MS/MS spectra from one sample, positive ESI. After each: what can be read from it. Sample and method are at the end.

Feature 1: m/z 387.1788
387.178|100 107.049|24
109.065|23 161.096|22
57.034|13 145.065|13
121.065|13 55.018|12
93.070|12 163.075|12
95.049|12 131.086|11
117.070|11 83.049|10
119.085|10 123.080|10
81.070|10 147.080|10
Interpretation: Ion formula C22H27O6+; adduct and structure open. Confidence 0.99. Retention time: 3.9 min.

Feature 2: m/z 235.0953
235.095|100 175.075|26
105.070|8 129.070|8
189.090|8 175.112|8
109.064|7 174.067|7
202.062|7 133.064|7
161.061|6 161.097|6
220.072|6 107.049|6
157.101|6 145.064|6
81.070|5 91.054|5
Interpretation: Ion formula C13H15O4+; adduct and structure open. Confidence 0.98. Retention time: 3.2 min.

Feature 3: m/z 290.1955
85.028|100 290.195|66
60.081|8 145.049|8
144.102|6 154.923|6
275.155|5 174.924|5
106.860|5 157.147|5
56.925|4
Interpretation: Fragments are those of a acylcarnitine. Mass fits CAR 7:0;O, C14H27NO5, as [M+H]+. The places of the oxygens and of any double bond are not determined. Retention time: 2.2 min.

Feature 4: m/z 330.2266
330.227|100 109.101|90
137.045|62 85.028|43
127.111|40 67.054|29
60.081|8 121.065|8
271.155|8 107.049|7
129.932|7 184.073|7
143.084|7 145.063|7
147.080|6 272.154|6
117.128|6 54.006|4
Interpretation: Fragment formulas: 109.101 C8H13+, 85.028 C4H5O2+. acylcarnitine; CAR 10:1;O; C17H31NO5; [M+H]+. Only the carbons, unsaturation and extra oxygens of the chain are known. Retention time: 3.5 min.

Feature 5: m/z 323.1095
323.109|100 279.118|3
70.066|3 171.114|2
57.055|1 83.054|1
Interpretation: No annotation. Retention time: 2.2 min.

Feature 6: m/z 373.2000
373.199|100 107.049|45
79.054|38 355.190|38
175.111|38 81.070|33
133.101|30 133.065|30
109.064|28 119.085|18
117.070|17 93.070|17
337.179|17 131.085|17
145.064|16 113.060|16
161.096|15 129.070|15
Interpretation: Ion formula C22H29O5+; adduct and structure open. Confidence 1.00. Retention time: 4.2 min.

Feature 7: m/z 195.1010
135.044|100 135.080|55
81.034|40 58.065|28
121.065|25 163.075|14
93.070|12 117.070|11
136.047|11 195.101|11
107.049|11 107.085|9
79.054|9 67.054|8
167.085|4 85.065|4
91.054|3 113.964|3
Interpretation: Ion formula C11H15O3+; adduct and structure open. Confidence 0.99. Retention time: 3.3 min.

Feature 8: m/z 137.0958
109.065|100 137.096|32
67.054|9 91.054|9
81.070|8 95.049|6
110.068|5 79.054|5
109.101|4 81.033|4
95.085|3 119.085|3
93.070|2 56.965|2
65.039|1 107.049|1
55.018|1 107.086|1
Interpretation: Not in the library, but it fragments like 2-Methyl-5-(prop-1-en-2-yl)cyclohex-3-enone (C=C(C)C1C=CC(C)C(=O)C1) offset by -14.0157 = -CH2. That gives C9H12O ([M+H]+). Likely change: one CH2 fewer (demethylated form or lower homolog). The scaffold is a hypothesis. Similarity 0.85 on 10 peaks. Retention time: 2.8 min.

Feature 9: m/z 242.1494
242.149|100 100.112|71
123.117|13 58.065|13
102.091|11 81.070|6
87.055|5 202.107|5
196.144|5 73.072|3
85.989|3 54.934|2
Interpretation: Tentative composition C11H20N3O3+. Confidence 0.66. Retention time: 2.4 min.

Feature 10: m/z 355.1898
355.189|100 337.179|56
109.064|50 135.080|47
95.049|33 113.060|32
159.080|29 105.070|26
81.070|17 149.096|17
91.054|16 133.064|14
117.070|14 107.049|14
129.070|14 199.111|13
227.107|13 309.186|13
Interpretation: Ion formula C22H27O4+; adduct and structure open. Confidence 1.00. Retention time: 4.0 min.

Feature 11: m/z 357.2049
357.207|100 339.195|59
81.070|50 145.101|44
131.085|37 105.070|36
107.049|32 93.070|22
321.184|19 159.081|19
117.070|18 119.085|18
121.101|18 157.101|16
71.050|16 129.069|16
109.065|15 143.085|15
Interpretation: Ion formula C22H29O4+; adduct and structure open. Confidence 1.00. Retention time: 4.5 min.

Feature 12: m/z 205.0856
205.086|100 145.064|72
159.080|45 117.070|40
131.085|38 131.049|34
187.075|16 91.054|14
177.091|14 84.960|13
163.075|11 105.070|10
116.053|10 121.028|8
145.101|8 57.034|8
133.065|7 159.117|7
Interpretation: Ion formula C12H13O3+; adduct and structure open. Confidence 1.00. Retention time: 2.5 min.

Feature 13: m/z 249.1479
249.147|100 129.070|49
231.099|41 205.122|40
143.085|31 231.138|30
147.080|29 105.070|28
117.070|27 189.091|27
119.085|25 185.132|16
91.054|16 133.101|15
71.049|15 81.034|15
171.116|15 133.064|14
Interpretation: Fragment formulas: 231.138 C15H19O2+, 205.122 C13H17O2+, 147.080 C10H11O+, 143.085 C11H11+, 129.070 C10H9+, 105.070 C8H9+. Ion formula C15H21O3+; adduct and structure open. Confidence 1.00. Retention time: 3.3 min.
Ranked candidates for C15H20O3 [M+H]+: parthenolide, C=C1C(=O)OC2C1CCC(C)=CCCC1(C)OC21 0.12 | other 0.88

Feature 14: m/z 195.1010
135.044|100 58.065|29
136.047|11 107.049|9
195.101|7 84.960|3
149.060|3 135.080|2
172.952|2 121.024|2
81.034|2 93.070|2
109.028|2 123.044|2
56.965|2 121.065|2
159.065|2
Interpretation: Fragment formulas: 135.044 C8H7O2+, 107.049 C7H7O+. C11H15O3+; most likely C11H14O3 as [M+H]+. No structure assigned. Confidence 0.93. Retention time: 2.2 min.

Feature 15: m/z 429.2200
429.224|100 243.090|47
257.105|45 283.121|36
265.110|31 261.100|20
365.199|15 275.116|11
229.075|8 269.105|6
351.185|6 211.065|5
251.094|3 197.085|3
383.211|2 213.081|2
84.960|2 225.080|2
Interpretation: Unassigned. Retention time: 5.2 min.

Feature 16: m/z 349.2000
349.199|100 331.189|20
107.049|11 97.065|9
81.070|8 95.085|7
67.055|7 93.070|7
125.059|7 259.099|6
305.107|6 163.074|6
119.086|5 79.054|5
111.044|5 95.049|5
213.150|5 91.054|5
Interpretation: Ion formula C20H29O5+; adduct and structure open. Confidence 0.99. Retention time: 4.6 min.

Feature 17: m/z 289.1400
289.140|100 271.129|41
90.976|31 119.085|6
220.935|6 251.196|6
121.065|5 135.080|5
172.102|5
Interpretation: Assigned ions: 271.129 C15H20NaO3+, 119.085 C9H11+. Ion formula C15H22NaO4+; adduct and structure open. Confidence 0.90. Retention time: 4.1 min.

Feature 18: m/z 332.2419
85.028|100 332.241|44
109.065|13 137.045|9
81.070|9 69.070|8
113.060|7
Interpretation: Ion formula C17H34NO5+; adduct and structure open. Confidence 0.95. Retention time: 3.9 min.

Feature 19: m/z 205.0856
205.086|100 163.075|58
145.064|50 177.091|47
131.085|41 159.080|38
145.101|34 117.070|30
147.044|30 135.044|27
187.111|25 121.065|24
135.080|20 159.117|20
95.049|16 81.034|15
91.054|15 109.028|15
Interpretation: Ion formula C12H13O3+; adduct and structure open. Confidence 1.00. Retention time: 3.3 min.

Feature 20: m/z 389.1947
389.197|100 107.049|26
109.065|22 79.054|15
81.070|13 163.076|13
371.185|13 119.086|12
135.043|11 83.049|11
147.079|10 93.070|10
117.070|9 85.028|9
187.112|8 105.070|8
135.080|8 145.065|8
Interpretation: Ion formula C22H29O6+; adduct and structure open. Confidence 1.00. Retention time: 3.8 min.

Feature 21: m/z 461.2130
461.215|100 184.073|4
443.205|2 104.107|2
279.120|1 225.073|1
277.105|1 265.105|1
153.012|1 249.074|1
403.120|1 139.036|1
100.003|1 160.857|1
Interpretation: Fragments: 443.205 C21H27N6O5+, 279.120 C11H15N6O3+, 277.105 C11H13N6O3+, 225.073 C7H9N6O3+, 104.107 C5H14NO+, 100.003 C3H2NO3+. Best formula C21H28N6O6 as [M+H]+; not identified further. Retention time: 3.7 min.

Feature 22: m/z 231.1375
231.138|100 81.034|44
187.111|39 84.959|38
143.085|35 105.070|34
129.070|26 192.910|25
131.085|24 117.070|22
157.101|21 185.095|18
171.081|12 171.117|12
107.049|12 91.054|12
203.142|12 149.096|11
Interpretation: Ion formula C15H19O2+; adduct and structure open. Confidence 0.99. Retention time: 4.0 min.

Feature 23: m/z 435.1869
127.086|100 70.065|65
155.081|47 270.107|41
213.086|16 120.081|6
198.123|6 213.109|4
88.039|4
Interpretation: Fragments: 155.081 C7H11N2O2+, 127.086 C6H11N2O+, 70.065 C4H8N+. C20H27N4O7+; most likely C20H26N4O7 as [M+H]+. No structure assigned. Class: Polypeptides. Confidence 0.97. Retention time: 2.3 min.
Ranked candidates for C20H26N4O7 [M+H]+: NCC(=O)N1CCCC1C(=O)NC(CC(=O)O)C(=O)NC(Cc1ccccc1)C(=O)O (in silico) 0.23 | other 0.77

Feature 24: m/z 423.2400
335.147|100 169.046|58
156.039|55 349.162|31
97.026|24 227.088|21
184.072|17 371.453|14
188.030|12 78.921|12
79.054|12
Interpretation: Unknown. Retention time: 5.1 min.

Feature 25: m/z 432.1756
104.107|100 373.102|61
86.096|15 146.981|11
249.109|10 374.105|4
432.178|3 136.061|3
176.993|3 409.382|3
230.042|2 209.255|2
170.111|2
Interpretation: Ion formula C21H26N3O7+; adduct and structure open. This ion alone may not settle the call. Confidence 0.91. Retention time: 2.2 min.

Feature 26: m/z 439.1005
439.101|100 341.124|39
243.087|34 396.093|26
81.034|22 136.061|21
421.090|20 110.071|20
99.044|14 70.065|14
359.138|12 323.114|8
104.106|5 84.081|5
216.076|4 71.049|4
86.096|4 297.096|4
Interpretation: Assigned ions: 421.090 C17H18N4O7P+, 341.124 C17H17N4O4+, 110.071 C5H8N3+, 81.034 C5H5O+. C17H20N4O8P+; most likely C17H19N4O8P as [M+H]+. No structure assigned. Class: Pteridines and derivatives. Confidence 0.90. Retention time: 2.3 min.
Ranked candidates: Cc1cc2nc3c(O)nc(=O)nc-3n(CC(O)C(O)C3COP(=O)(O)O3)c2cc1C as [M+H]+ 0.17 | flavin mononucleotide, Cc1cc2nc3c(O)nc(=O)nc-3n(CC(O)C(O)C(O)COP(=O)(O)O)c2cc1C as [M+H-H2O]+ 0.04 | other 0.79

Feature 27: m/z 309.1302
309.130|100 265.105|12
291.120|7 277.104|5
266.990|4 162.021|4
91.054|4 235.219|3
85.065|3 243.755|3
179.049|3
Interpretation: Ion formula C14H22NaO6+; adduct and structure open. Confidence 0.93. Retention time: 2.7 min.

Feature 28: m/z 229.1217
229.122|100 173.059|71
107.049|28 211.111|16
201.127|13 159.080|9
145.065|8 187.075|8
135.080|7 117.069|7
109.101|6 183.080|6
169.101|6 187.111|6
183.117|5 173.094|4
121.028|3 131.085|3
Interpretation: Main product ions: 211.111 C15H15O+, 201.127 C14H17O+, 173.059 C11H9O2+, 107.049 C7H7O+. Ion formula C15H17O2+; adduct and structure open. Confidence 1.00. Retention time: 4.1 min.

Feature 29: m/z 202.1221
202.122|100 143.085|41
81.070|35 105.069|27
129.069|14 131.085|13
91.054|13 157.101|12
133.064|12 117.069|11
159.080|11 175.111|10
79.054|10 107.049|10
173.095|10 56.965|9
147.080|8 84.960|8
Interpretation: Assigned ions: 143.085 C11H11+, 105.069 C8H9+, 81.070 C6H9+. Ion formula C13H16NO+; adduct and structure open. Confidence 0.95. Retention time: 4.1 min.

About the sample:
Organism or sample type: Mus musculus
Acquired on: Q Exactive
Preparation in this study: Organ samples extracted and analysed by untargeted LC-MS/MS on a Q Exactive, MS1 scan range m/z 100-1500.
Sample metadata: sex: female
Project: ABX 3D Mouse Plates 22-28
